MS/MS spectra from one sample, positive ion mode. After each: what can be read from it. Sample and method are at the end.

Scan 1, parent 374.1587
(95.049,1000) C6H7O+ | (238.107,770) C12H16NO4+ | (67.054,306) C5H7+ | (234.112,166) C13H16NO3+ | (273.112,134) C16H17O4+ | (168.078,125) C9H12O3+• | (153.054,92) C8H9O3+ | (181.073,82) | (245.117,76) C15H17O3+ | (314.268,75) | (262.107,71) C14H16NO4+ | (97.028,68) C5H5O2+ | (356.149,68) C20H22NO5+ (loss of H2O) | (203.107,63) C13H15O2+
Interpretation: Likely formula C20H23NO6 ([M+H]+, ion C20H24NO6+). Confidence 0.84. Retention 337 s.

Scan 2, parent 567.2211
(95.049,1000) C6H7O+ | (67.054,290) C5H7+ | (181.049,199) C9H9O4+ | (231.101,177) C14H15O3+ | (249.112,45) C14H17O4+
Interpretation: Ion formula C31H35O10+; adduct and structure open. Confidence 0.96. Retention 343 s.

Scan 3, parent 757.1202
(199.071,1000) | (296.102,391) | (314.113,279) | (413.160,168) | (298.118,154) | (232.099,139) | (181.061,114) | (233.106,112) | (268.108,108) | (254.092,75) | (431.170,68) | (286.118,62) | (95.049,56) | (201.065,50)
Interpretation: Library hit: Verticillin D; C32H32N6O8S4; [M+H]+; C1(O)C23SSC(C(C)O)(C(=O)N2C2Nc4ccccc4C21C12c4ccccc4NC1N1C(=O)C4(C(C)O)SSC1(C(=O)N4C)C2O)N(C)C3=O. Retention 339 s.

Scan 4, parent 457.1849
(95.049,1000) C6H7O+ | (83.049,510) C5H7O+ | (67.054,314) C5H7+ | (233.117,268) C14H17O3+ | (231.101,247) C14H15O3+ | (217.086,243) C13H13O3+ | (181.049,231) C9H9O4+ | (135.044,147) C8H7O2+ | (232.108,140) C14H16O3+• | (165.054,130) C9H9O3+ | (255.137,120) C17H19O2+ | (111.044,114) C6H7O2+ | (55.054,112) C4H7+ | (153.054,111) C8H9O3+
Interpretation: Ion formula C25H29O8+; adduct and structure open. Confidence 0.98. Retention 335 s.

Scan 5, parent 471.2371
(95.049,1000) C6H7O+ | (325.179,371) C21H25O3+ | (453.227,307) C27H33O6+ (loss of H2O) | (67.054,275) C5H7+ | (231.138,232) C15H19O2+ | (385.164,230) C22H25O6+ (loss of C5H10O) | (125.023,182) C6H5O3+ | (341.174,176) C21H25O4+ | (229.122,122) C15H17O2+ | (165.055,115) C9H9O3+ | (233.117,108) C14H17O3+ | (223.096,104) C12H15O4+ | (207.065,84) C11H11O4+ | (257.117,75) C16H17O3+
Interpretation: Ion formula C27H35O7+; adduct and structure open. Confidence 0.99. Retention 331 s.

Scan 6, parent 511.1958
(95.049,1000) C6H7O+ | (447.180,440) C27H27O6+ (loss of CH2O2 + H2O) | (67.054,263) C5H7+ | (511.193,156) C28H31O9+ (precursor) | (397.127,142) C22H21O7+ | (493.184,133) C28H29O8+ (loss of H2O) | (191.070,118) C11H11O3+ | (161.060,105) C10H9O2+ | (351.122,95) C21H19O5+ | (207.065,91) C11H11O4+ | (181.049,88) C9H9O4+ | (231.101,86) C14H15O3+ | (448.182,81) | (443.132,79) C23H23O9+ (loss of C5H8)
Interpretation: Ion formula C28H31O9+; adduct and structure open. Confidence 0.99. Retention 347 s.

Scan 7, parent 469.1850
(95.049,1000) C6H7O+ | (67.054,233) C5H7+ | (221.081,169) C12H13O4+ | (249.112,153) C14H17O4+ | (221.116,147) C13H17O3+ | (222.087,112) | (231.101,110) C14H15O3+ | (125.060,81) C7H9O2+ | (175.075,68) C11H11O2+ | (181.049,65) C9H9O4+ | (96.052,53) | (233.117,52) C14H17O3+ | (153.054,50) C8H9O3+ | (203.106,48) C13H15O2+
Interpretation: Ion formula C26H29O8+; adduct and structure open. Confidence 0.96. Retention 322 s.

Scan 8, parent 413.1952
(95.049,1000) C6H7O+ | (83.049,411) C5H7O+ | (67.054,286) C5H7+ | (107.049,218) C7H7O+ | (55.055,113) C4H7+ | (233.117,98) C14H17O3+ | (395.148,85) | (111.044,66) C6H7O2+ | (217.086,62) C13H13O3+ | (189.091,62) C12H13O2+ | (96.052,56) | (367.153,54) C22H23O5+ (loss of C2H6O) | (327.122,51) C19H19O5+ (loss of C5H10O) | (232.109,48)
Interpretation: Tentative composition C24H29O6+. Confidence 0.84. Retention 324 s.

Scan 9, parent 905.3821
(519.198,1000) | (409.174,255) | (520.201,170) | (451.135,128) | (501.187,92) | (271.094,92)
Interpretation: Not annotated. Retention 340 s.

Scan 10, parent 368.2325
(198.127,1000) C14H16N+ | (130.065,949) C9H8N+ | (300.170,283) C17H22N3O2+ (loss of C5H8) | (312.170,253) C18H22N3O2+ (loss of C4H8) | (144.081,228) | (199.131,86) | (69.070,75) C5H9+ | (131.068,50) | (249.065,49) | (132.081,48)
Interpretation: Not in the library, but it fragments like Tryprostatin B (CC(C)=CCc1[nH]c2ccccc2c1CC1NC(=O)C2CCCN2C1=O) offset by +16.0313 = +CH4. Likely C22H29N3O2, observed as [M+H]+. Treat the relationship as a lead only. Retention 319 s.

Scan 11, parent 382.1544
(382.154,1000) C24H20N3O2+ (precursor) | (249.065,348) C15H9N2O2+ | (351.112,193) C23H15N2O2+ (loss of CH5N) | (323.117,182) C22H15N2O+ (loss of C2H5NO) | (134.096,164) C9H12N+ | (95.049,116) | (234.078,48) C15H10N2O+• | (307.122,43) C22H15N2+ (loss of C2H5NO2) | (250.069,41) | (67.054,41) | (291.100,35) | (324.121,34) | (91.054,34) | (352.115,33)
Interpretation: Formula C24H19N3O2, ion [M+H]+. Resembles Benzomalvin-A (CN1C(=O)c2ccccc2-n2c(nc3ccccc3c2=O)C1Cc1ccccc1) but not peak for peak; possibly an isomer. Retention 334 s.

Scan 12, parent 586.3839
(184.073,1000) C5H15NO4P+ | (586.386,221) C31H57NO7P+ (precursor) | (86.096,186) C5H12N+ | (104.107,123) C5H14NO+ | (125.000,73) C2H6O4P+ | (60.081,47) C3H10N+ | (95.049,45) C6H7O+
Interpretation: Fragments are those of a lysophosphatidylcholine. Mass fits LPC 23:4, C31H56NO7P, as [M+H]+. Retention 341 s.

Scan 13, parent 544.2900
(95.049,1000) C6H7O+ | (251.127,244) C14H19O4+ | (67.054,219) C5H7+ | (233.117,142) C14H17O3+ | (249.112,136) C14H17O4+ | (72.081,70) | (181.049,59) C9H9O4+ | (96.052,54) | (205.122,53) C13H17O2+ | (499.233,46) C28H35O8+ (loss of C2H7N) | (137.060,41) C8H9O2+
Interpretation: Ion formula C30H42NO8+; adduct and structure open. Confidence 0.98. Retention 326 s.

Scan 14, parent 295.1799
(227.118,1000) C14H15N2O+ (loss of C5H8) | (295.180,753) C19H23N2O+ (precursor) | (212.143,417) C15H18N+ (loss of C4H5NO) | (69.070,286) C5H9+ | (144.081,278) C10H10N+ | (226.110,138) C14H14N2O+• | (210.128,127) C15H16N+ (loss of C4H7NO) | (228.121,80) | (225.102,64) C14H13N2O+ (loss of C5H10) | (239.118,55) C15H15N2O+ (loss of C4H8) | (168.080,45) C12H10N+
Interpretation: Likely formula C19H22N2O ([M+H]+, ion C19H23N2O+). Confidence 0.95. Retention 328 s.

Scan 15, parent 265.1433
(95.049,1000) C6H7O+ | (247.133,376) C15H19O3+ (loss of H2O) | (247.096,282) | (265.144,261) C15H21O4+ (precursor) | (67.054,223) C5H7+ | (197.044,180) | (219.137,163) C14H19O2+ (loss of CH2O2) | (191.106,133) C12H15O2+ (loss of C3H6O2) | (197.081,133) C10H13O4+ (loss of C5H8) | (191.070,116) C11H11O3+ (loss of C4H10O) | (219.102,102) C13H15O3+ (loss of C2H6O) | (179.034,90) C9H7O4+ (loss of C6H14) | (209.117,84) C12H17O3+ (loss of C3H4O) | (205.086,80) C12H13O3+ (loss of C3H8O)
Interpretation: Ion formula C15H21O4+; adduct and structure open. Confidence 1.00. Retention 323 s.

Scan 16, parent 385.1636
(95.049,1000) C6H7O+ | (67.054,336) C5H7+ | (385.163,285) C22H25O6+ (precursor) | (273.112,235) C16H17O4+ | (353.118,224) | (251.071,213) | (250.069,203) | (325.123,186) | (205.049,139) C11H9O4+ | (245.117,117) C15H17O3+ | (134.096,108) | (135.100,97) | (367.153,76) C22H23O5+ (loss of H2O) | (231.101,71) C14H15O3+
Interpretation: Ion formula C22H25O6+; adduct and structure open. Confidence 0.99. Retention 326 s.

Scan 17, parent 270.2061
(167.143,1000) C11H19O+ | (83.085,493) C6H11+ | (86.060,227) C4H8NO+ | (270.206,221) C15H28NO3+ (precursor) | (95.085,183) C7H11+ | (149.132,164) C11H17+ | (111.080,131) C7H11O+ | (73.065,123) C4H9O+ | (69.070,118) C5H9+ | (97.065,105) C6H9O+ | (57.070,104) C4H9+ | (107.085,85) C8H11+ | (109.101,84) C8H13+ | (97.101,83) C7H13+
Interpretation: Ion formula C15H28NO3+; adduct and structure open. Confidence 0.96. Retention 322 s.

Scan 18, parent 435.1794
(341.137,1000) C20H21O5+ (loss of C6H6O) | (95.049,865) C6H7O+ | (67.054,328) C5H7+ | (367.116,235) C21H19O6+ (loss of C5H8) | (342.141,125) | (435.176,116) C26H27O6+ (precursor)
Interpretation: Tentative composition C26H27O6+. Confidence 0.73. Retention 340 s.

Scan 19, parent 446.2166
(95.049,1000) C6H7O+ | (411.179,596) C24H27O6+ (loss of H2O + NH3) | (188.143,300) C13H18N+ | (67.054,255) C5H7+ | (271.132,166) C17H19O3+ | (257.153,157) C17H21O2+ | (285.185,147) C19H25O2+ | (163.111,138) C11H15O+ | (86.096,138) | (105.070,125) C8H9+ | (429.193,116) | (217.085,112) C13H13O3+ | (189.091,111) C12H13O2+ | (253.122,107) C17H17O2+
Interpretation: Ion formula C24H32NO7+; adduct and structure open. Confidence 1.00. Retention 321 s.

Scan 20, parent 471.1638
(95.049,1000) C6H7O+ | (67.054,275) C5H7+ | (233.117,194) C14H17O3+ | (217.086,192) C13H13O3+ | (231.101,118) C14H15O3+ | (165.054,116) C9H9O3+ | (232.109,107) C14H16O3+• | (181.049,105) C9H9O4+ | (255.138,85) C17H19O2+ | (203.106,85) C13H15O2+ | (249.112,73) C14H17O4+ | (96.052,65) | (287.127,56) C17H19O4+ | (135.044,56) C8H7O2+
Interpretation: Ion formula C25H27O9+; adduct and structure open. Confidence 0.97. Retention 347 s.

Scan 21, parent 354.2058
(354.206,1000) C22H28NO3+ (precursor) | (216.065,178) C12H10NO3+ | (258.112,61) C15H16NO3+ (loss of C7H12) | (230.081,57) C13H12NO3+ | (284.128,40) C17H18NO3+ (loss of C5H10) | (244.097,18) C14H14NO3+ | (294.084,17) | (97.101,12) | (217.069,11) | (293.081,10) | (308.099,9)
Interpretation: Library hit: CC1CC(C)C2c3c(c(-c4ccc(O)cc4)c[nH]c3=O)OC(C)C2(C)C1; C22H27NO3; [M+H]+. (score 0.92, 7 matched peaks). Retention 325 s.

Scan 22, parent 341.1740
(95.049,1000) C6H7O+ | (67.054,260) C5H7+ | (341.176,143) C21H25O4+ (precursor) | (273.112,75) C16H17O4+ (loss of C5H8)
Interpretation: Ion formula C21H25O4+; adduct and structure open. Confidence 0.99. Retention 335 s.

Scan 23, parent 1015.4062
(519.198,1000) C28H32NaO8+ | (451.135,143) C23H24NaO8+ | (520.201,133) | (501.187,102) C28H30NaO7+ | (271.093,93) C14H16NaO4+
Interpretation: Ion formula C56H64NaO16+; adduct and structure open. Confidence 0.97. Retention 341 s.

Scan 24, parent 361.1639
(95.049,1000) C6H7O+ | (67.054,222) C5H7+ | (249.112,164) C14H17O4+ | (343.154,135) C20H23O5+ (loss of H2O) | (181.049,104) C9H9O4+ | (273.112,73) C16H17O4+ (loss of C4H8O2) | (151.075,70) C9H11O2+ | (203.106,62) C13H15O2+ | (231.101,56) C14H15O3+ | (153.054,55) C8H9O3+ | (69.070,55) C5H9+ | (361.164,52) C20H25O6+ (precursor) | (81.070,50) C6H9+ | (96.052,47)
Interpretation: Likely formula C20H24O6 ([M+H]+, ion C20H25O6+). Confidence 0.84. Retention 325 s.

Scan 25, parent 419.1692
(95.049,1000) C6H7O+ | (299.091,705) C17H15O5+ | (273.112,659) C16H17O4+ | (259.133,380) C16H19O3+ | (67.054,296) C5H7+ | (245.117,142) C15H17O3+ | (419.174,109) C22H27O8+ (precursor) | (271.096,99) C16H15O4+ | (300.094,96) | (96.052,83) | (274.115,77) | (119.085,65) C9H11+ | (217.086,63) C13H13O3+ | (227.106,56) C15H15O2+
Interpretation: Likely formula C22H26O8 ([M+H]+, ion C22H27O8+). Confidence 0.91. Retention 348 s.

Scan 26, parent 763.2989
(382.154,1000) C24H20N3O2+ | (249.066,461) C15H9N2O2+ | (95.049,231) C6H7O+ | (134.096,183) C9H12N+ | (383.157,160) | (67.054,70) C5H7+ | (250.069,46)
Interpretation: Ion formula C48H39N6O4+; adduct and structure open. Confidence 0.92. Retention 324 s.

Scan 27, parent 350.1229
(183.089,1000) C9H13NO3+• | (350.122,951) C17H20NO7+ (precursor) | (208.097,909) C11H14NO3+ | (308.111,844) C15H18NO6+ (loss of C2H2O) | (184.096,591) C9H14NO3+ | (282.133,445) | (168.078,360) C9H12O3+• | (182.081,302) C9H12NO3+ | (168.065,294) C8H10NO3+ | (321.144,240) | (307.129,211) | (123.068,192) C7H9NO+• | (95.049,190) C6H7O+ | (248.055,188) C12H10NO5+
Interpretation: Tentative composition C17H20NO7+. Confidence 0.89. Retention 332 s.

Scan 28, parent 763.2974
(382.154,1000) C24H20N3O2+ | (95.049,450) C6H7O+ | (249.066,305) C15H9N2O2+ | (383.157,154) | (134.096,133) C9H12N+ | (67.054,131) C5H7+ | (373.183,93) | (351.112,61) C23H15N2O2+ | (413.250,60) | (559.308,55) | (233.117,43) C14H17O3+ | (231.101,43) C14H15O3+ | (249.107,43)
Interpretation: Ion formula C48H39N6O4+; adduct and structure open. Confidence 0.92. Retention 347 s.

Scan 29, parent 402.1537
(238.107,1000) C12H16NO4+ | (95.049,611) C6H7O+ | (67.054,201) C5H7+ | (193.086,182) C11H13O3+ | (224.091,177) C11H14NO4+ | (168.078,147) C9H12O3+• | (165.091,140) C10H13O2+ | (125.023,129) C6H5O3+ | (153.054,118) C8H9O3+ | (97.028,113) C5H5O2+ | (149.096,100) C10H13O+ | (181.073,87) | (182.081,84) C9H12NO3+ | (239.110,78)
Interpretation: Tentative composition C21H24NO7+. Confidence 0.65. Retention 336 s.

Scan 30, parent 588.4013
(184.073,1000) C5H15NO4P+ | (588.401,312) C31H59NO7P+ (precursor) | (86.096,175) C5H12N+ | (104.107,114) C5H14NO+ | (95.049,91) C6H7O+ | (125.000,71) C2H6O4P+
Interpretation: Lipid: LPC 23:3 (C31H58NO7P, [M+H]+). Retention 339 s.

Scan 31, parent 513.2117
(95.049,1000) C6H7O+ | (67.054,220) C5H7+ | (249.112,140) C14H17O4+ | (265.108,136) | (247.097,122) C14H15O4+ | (275.118,81) | (495.201,75) C28H31O8+ (loss of H2O) | (181.049,65) C9H9O4+ | (96.052,60) | (231.101,59) C14H15O3+ | (257.117,51) C16H17O3+ | (109.028,46) C6H5O2+ | (203.106,45) C13H15O2+ | (165.054,44) C9H9O3+
Interpretation: Ion formula C28H33O9+; adduct and structure open. Confidence 1.00. Retention 329 s.
Possible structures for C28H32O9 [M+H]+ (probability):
- Bisvertinolone, CC=CC=CC(=O)C1=C(O)C2(C)C3C(C(=O)C=CC=CC)=C(O)C(C)=C(O)C3(C)OC2(O)C(C)(O)C1=O 0.30
- other 0.70

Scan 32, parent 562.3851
(184.073,1000) C5H15NO4P+ | (562.385,272) C29H57NO7P+ (precursor) | (86.096,179) C5H12N+ | (95.049,168) C6H7O+ | (104.107,116) C5H14NO+ | (125.000,72) C2H6O4P+ | (185.077,67) | (67.054,52) C5H7+ | (60.081,41) C3H10N+
Interpretation: LPC 21:2, C29H56NO7P, [M+H]+; lysophosphatidylcholine by its class-specific fragments. Retention 319 s.

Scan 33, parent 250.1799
(96.044,1000) C5H6NO+ | (70.065,925) C4H8N+ | (95.049,774) C6H7O+ | (250.180,666) C15H24NO2+ (precursor) | (67.054,331) C5H7+ | (125.096,320) C8H13O+ | (181.049,227) | (97.101,173) C7H13+ | (55.054,64) C4H7+ | (107.085,64) C8H11+ | (69.070,57) C5H9+ | (81.070,55) C6H9+ | (232.169,53) C15H22NO+ (loss of H2O) | (182.053,49)
Interpretation: Likely formula C15H23NO2 ([M+H]+, ion C15H24NO2+). Confidence 0.73. Retention 334 s.
Possible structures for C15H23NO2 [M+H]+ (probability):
- 1-(2,3-dihydro-1H-pyrrol-1-yl)-2-methyldec-8-ene-1,3-dione, CC=CCCCCC(=O)C(C)C(=O)N1C=CCC1 0.51
- other 0.49

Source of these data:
Species named by the depositors: Alternaria
MS platform: Q Exactive
Time: 3 weeks
Extract: ethyl acetate
Material: fungal culture extract
Method: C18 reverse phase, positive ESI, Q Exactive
Project: Chemical and Genetic Fungal Diversity
Keywords: LCMS, ALTERNARIA
